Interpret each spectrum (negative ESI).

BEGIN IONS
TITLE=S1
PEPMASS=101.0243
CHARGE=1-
57.0343 26 C3H5O- (loss of CO2)
59.0137 100 C2H3O2- (loss of C2H2O)
68.9295 12
73.0296 24 C3H5O2- (loss of CO)
END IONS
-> Ion C4H5O3-, likely [M-H]- of C4H6O3; structure open. Estimated probability 0.98. Observed at 12.4 min. CE 40.
Candidates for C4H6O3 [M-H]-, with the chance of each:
- Acetic anhydride, CC(=O)OC(C)=O 0.20
- 3,4-dihydroxybut-3-en-2-one, CC(=O)C(O)=CO 0.17
- Methyl pyruvate, COC(=O)C(C)=O 0.04
- not listed 0.59

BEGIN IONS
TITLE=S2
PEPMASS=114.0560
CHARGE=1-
59.0136 24 C2H3O2- (loss of C3H5N)
61.0262 21
72.0456 41 C3H6NO- (loss of C2H2O)
73.0296 38 C3H5O2- (loss of C2H3N)
74.0248 100 C2H4NO2- (loss of C3H4)
82.0004 18
89.0147 36
98.0250 23 C4H4NO2- (loss of CH4)
END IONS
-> Ion C5H8NO2-, likely [M-H]- of C5H9NO2; structure open. Estimated probability 0.89. Observed at 12.1 min. CE 40.
Candidates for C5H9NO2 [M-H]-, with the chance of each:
- N-Methyldiacetamide, CC(=O)N(C)C(C)=O 0.06
- 2-(prop-1-en-2-ylamino)acetic acid, C=C(C)NCC(=O)O 0.06
- N-hydroxy-N-prop-1-en-2-ylacetamide, C=C(C)N(O)C(C)=O 0.03
- N-(2-oxopropyl)acetamide, CC(=O)CNC(C)=O 0.03
- not listed 0.82

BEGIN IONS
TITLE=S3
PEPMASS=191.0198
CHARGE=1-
59.0137 13
85.0298 31 C4H5O2-
87.0089 46 C3H3O3-
111.0087 100 C5H3O3- (loss of CH4O4)
129.0197 7 C5H5O4- (loss of CH2O3)
191.0200 5 C6H7O7- (precursor)
END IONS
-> [M-H]- of Citric acid (C6H8O7); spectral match. O=C(O)CC(O)(CC(=O)O)C(=O)O. Belongs to Organic acids and derivatives / Carboxylic acids and derivatives. Observed at 12.4 min. CE 40.

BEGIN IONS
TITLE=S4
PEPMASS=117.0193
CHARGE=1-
59.0137 21 C2H3O2- (loss of C2H2O2)
71.0501 8
73.0295 100 C3H5O2- (loss of CO2)
99.0089 7 C4H3O3- (loss of H2O)
117.0195 29 C4H5O4- (precursor)
END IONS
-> Composition C4H5O4-; not identified further. Estimated probability 1.00. Observed at 12.1 min. CE 40.

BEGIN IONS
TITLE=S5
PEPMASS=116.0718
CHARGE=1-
59.0139 2 C2H3O2- (loss of C3H7N)
72.0457 2 C3H6NO- (loss of C2H4O)
73.0296 2 C3H5O2- (loss of C2H5N)
74.0249 5 C2H4NO2- (loss of C3H6)
84.9376 2
89.0150 3
98.0247 3
116.0717 100 C5H10NO2- (precursor)
END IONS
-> Composition C5H10NO2-; not identified further. Class: Carboxylic acids and derivatives. Estimated probability 1.00. Observed at 12.3 min. CE 40.

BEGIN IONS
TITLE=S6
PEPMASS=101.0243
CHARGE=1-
57.0343 60 C3H5O- (loss of CO2)
59.0136 65 C2H3O2- (loss of C2H2O)
60.0169 61
65.0117 29
73.0296 53 C3H5O2- (loss of CO)
101.0243 100 C4H5O3- (precursor)
END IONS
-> Ion C4H5O3-, likely [M-H]- of C4H6O3; structure open. Estimated probability 0.97. Observed at 12.1 min. CE 40.
Candidates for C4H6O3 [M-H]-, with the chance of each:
- 2-Oxobutyric acid, CCC(=O)C(=O)O 0.04
- 3-hydroxybut-2-enoic acid, CC(O)=CC(=O)O 0.04
- Methylmalonic acid semialdehyde, CC(C=O)C(=O)O 0.04
- not listed 0.88

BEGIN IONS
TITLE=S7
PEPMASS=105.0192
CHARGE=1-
59.0136 100 C2H3O2- (loss of CH2O2)
72.9933 21 C2HO3- (loss of CH4O)
89.0257 21
91.0348 23
105.0193 45 C3H5O4- (precursor)
END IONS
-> Composition C3H5O4-; not identified further. Class: Organooxygen compounds. Estimated probability 1.00. Observed at 12.1 min. CE 40.

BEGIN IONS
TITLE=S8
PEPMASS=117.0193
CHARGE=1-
59.0137 23 C2H3O2- (loss of C2H2O2)
71.0502 13
73.0296 100 C3H5O2- (loss of CO2)
75.0087 6 C2H3O3- (loss of C2H2O)
81.0177 4
99.0084 13 C4H3O3- (loss of H2O)
117.0195 32 C4H5O4- (precursor)
END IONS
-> Composition C4H5O4-; not identified further. Estimated probability 1.00. Observed at 12.3 min. CE 40.

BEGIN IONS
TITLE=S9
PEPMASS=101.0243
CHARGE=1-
57.0343 58 C3H5O- (loss of CO2)
59.0137 71 C2H3O2- (loss of C2H2O)
60.0170 31
73.0296 25 C3H5O2- (loss of CO)
96.8831 22
101.0243 100 C4H5O3- (precursor)
END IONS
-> Ion C4H5O3-, likely [M-H]- of C4H6O3; structure open. Estimated probability 0.97. Observed at 12.5 min. CE 40.
Candidates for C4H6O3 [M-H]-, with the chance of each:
- 2-Oxobutyric acid, CCC(=O)C(=O)O 0.04
- 3-hydroxybut-2-enoic acid, CC(O)=CC(=O)O 0.04
- Methylmalonic acid semialdehyde, CC(C=O)C(=O)O 0.04
- not listed 0.88

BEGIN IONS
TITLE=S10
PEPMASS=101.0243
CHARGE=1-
57.0343 60 C3H5O- (loss of CO2)
59.0138 84 C2H3O2- (loss of C2H2O)
60.0171 39
73.0296 71 C3H5O2- (loss of CO)
73.0407 36
101.0245 100 C4H5O3- (precursor)
END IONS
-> Ion C4H5O3-, likely [M-H]- of C4H6O3; structure open. Estimated probability 0.97. Observed at 12.3 min. CE 40.
Candidates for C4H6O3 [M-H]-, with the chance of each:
- 2-Oxobutyric acid, CCC(=O)C(=O)O 0.04
- 3-hydroxybut-2-enoic acid, CC(O)=CC(=O)O 0.04
- Methylmalonic acid semialdehyde, CC(C=O)C(=O)O 0.04
- not listed 0.88

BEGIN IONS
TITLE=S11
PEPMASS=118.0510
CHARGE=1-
59.0137 100 C2H3O2- (loss of C2H5NO)
END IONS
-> Ion C4H8NO3-, likely [M-H]- of C4H9NO3; structure open. Class: Carboxylic acids and derivatives. Estimated probability 0.95. Observed at 12.2 min. CE 40.
Candidates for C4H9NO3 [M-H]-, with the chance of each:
- threonine, CC(O)C(N)C(=O)O 0.44
- N-hydroxy-N-(2-hydroxyethyl)acetamide, CC(=O)N(O)CCO 0.09
- .gamma.-Amino-.beta.-hydroxybutyric acid, NCC(O)CC(=O)O 0.08
- N-ethoxy-N-hydroxyacetamide, CCON(O)C(C)=O 0.08
- N-hydroxy-N-(1-hydroxyethyl)acetamide, CC(=O)N(O)C(C)O 0.05
- not listed 0.26

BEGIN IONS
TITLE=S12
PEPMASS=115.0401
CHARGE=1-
52.9950 22
59.0137 42 C2H3O2- (loss of C3H4O)
64.0066 23
71.0139 73 C3H3O2- (loss of C2H4O)
71.0504 100 C4H7O- (loss of CO2)
74.0251 28
78.9592 61
96.9696 54
115.0400 94 C5H7O3- (precursor)
END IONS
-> Ion C5H7O3-, likely [M-H]- of C5H8O3; structure open. Estimated probability 0.95. Observed at 12.4 min. CE 40.
Candidates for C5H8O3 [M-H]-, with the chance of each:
- 4-hydroxypent-2-enoic acid, CC(O)C=CC(=O)O 0.06
- 5-oxopentanoate, O=CCCCC(=O)O 0.04
- 4-methyloxetane-2-carboxylic acid, CC1CC(C(=O)O)O1 0.04
- not listed 0.86

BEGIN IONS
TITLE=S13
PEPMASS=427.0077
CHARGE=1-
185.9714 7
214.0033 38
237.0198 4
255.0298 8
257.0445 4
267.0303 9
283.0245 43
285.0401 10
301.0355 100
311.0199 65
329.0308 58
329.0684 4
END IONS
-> Unassigned. Observed at 12.3 min. CE 40.

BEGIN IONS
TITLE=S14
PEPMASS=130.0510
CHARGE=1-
58.0295 19 C2H4NO- (loss of C3H4O2)
75.8940 17
88.0406 100 C3H6NO2- (loss of C2H2O)
95.0279 17
130.0513 49 C5H8NO3- (precursor)
END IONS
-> Composition C5H8NO3-; not identified further. Class: Carboxylic acids and derivatives. Estimated probability 1.00. Observed at 12.2 min. CE 40.

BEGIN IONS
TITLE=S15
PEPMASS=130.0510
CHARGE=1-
58.0297 26 C2H4NO- (loss of C3H4O2)
86.0617 27 C4H8NO- (loss of CO2)
88.0407 100 C3H6NO2- (loss of C2H2O)
112.0408 17 C5H6NO2- (loss of H2O)
130.0511 45 C5H8NO3- (precursor)
END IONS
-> Composition C5H8NO3-; not identified further. Class: Carboxylic acids and derivatives. Estimated probability 1.00. Observed at 12.4 min. CE 40.

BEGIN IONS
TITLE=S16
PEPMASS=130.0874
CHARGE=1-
86.0472 1
86.0616 1 C4H8NO- (loss of C2H4O)
88.0406 4 C3H6NO2- (loss of C3H6)
112.0404 1
130.0873 100 C6H12NO2- (precursor)
END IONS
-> Composition C6H12NO2-; not identified further. Estimated probability 0.98. Observed at 12.4 min. CE 40.

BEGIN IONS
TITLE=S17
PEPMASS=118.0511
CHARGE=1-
59.0137 100 C2H3O2- (loss of C2H5NO)
END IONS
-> Ion C4H8NO3-, likely [M-H]- of C4H9NO3; structure open. Class: Carboxylic acids and derivatives. Estimated probability 0.95. Observed at 12.4 min. CE 40.
Candidates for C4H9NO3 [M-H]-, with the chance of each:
- threonine, CC(O)C(N)C(=O)O 0.44
- N-hydroxy-N-(2-hydroxyethyl)acetamide, CC(=O)N(O)CCO 0.09
- .gamma.-Amino-.beta.-hydroxybutyric acid, NCC(O)CC(=O)O 0.08
- N-ethoxy-N-hydroxyacetamide, CCON(O)C(C)=O 0.08
- N-hydroxy-N-(1-hydroxyethyl)acetamide, CC(=O)N(O)C(C)O 0.05
- not listed 0.26

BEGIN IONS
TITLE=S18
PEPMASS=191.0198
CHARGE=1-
57.0344 5 C3H5O-
59.0137 13 C2H3O2- acetate or sugar cross-ring ion
85.0298 31 C4H5O2-
87.0090 44 C3H3O3-
111.0087 100 C5H3O3- (loss of CH4O4)
129.0195 6 C5H5O4- (loss of CH2O3)
191.0196 6 C6H7O7- (precursor)
END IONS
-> [M-H]-, C6H8O7, O=C(O)CC(O)(CC(=O)O)C(=O)O, Citric acid [level 2]. Compound class: Organic acids and derivatives > Carboxylic acids and derivatives. Observed at 12.0 min. CE 40.

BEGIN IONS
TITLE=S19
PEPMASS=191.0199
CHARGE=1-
57.0344 5 C3H5O-
59.0137 23 C2H3O2- acetate or sugar cross-ring ion
85.0298 28 C4H5O2-
87.0089 46 C3H3O3-
111.0087 100 C5H3O3- (loss of CH4O4)
129.0192 6 C5H5O4- (loss of CH2O3)
191.0191 5 C6H7O7- (precursor)
END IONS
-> C6H8O7, seen as [M-H]-. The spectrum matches Citric acid, O=C(O)CC(O)(CC(=O)O)C(=O)O (MSI level 2). Compound class: Carboxylic acids and derivatives. Observed at 12.2 min. CE 40.

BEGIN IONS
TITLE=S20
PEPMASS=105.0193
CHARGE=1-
59.0136 100 C2H3O2- (loss of CH2O2)
72.9931 27 C2HO3- (loss of CH4O)
105.0192 96 C3H5O4- (precursor)
END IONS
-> Composition C3H5O4-; not identified further. Class: Organooxygen compounds. Estimated probability 1.00. Observed at 12.3 min. CE 40.

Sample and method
Organism: Homo sapiens
Acquired on: Thermo Q Exactive Plus Orbitrap
Study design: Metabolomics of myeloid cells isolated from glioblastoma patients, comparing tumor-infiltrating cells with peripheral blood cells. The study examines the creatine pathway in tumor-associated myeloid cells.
Clinical group: glioblastoma
Material: peripheral blood myeloid cells
This injection: treatment: PBMC; chromatography: HILIC; Water''s Xbridge amide (100 x 3mm, 3.5 um)
Data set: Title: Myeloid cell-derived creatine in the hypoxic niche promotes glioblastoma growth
